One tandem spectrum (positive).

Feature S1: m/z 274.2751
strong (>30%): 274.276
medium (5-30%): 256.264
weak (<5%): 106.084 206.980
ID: Composition C16H36NO2+; not identified further. Observed at 319 s.
Peak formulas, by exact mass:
- 274.276 precursor
- 256.264 C16H34NO+
Possible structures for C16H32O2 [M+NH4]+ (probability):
- Palmitic acid, CCCCCCCCCCCCCCCC(=O)O (12%)
- something else (88%)

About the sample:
MS platform: impact
Study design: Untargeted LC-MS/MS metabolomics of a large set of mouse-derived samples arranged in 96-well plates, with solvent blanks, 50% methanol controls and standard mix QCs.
Sample: run type: blank; method: C18 RP-UHPLC, Bruker Maxis Impact, positive mode LC-MS/MS
Accession: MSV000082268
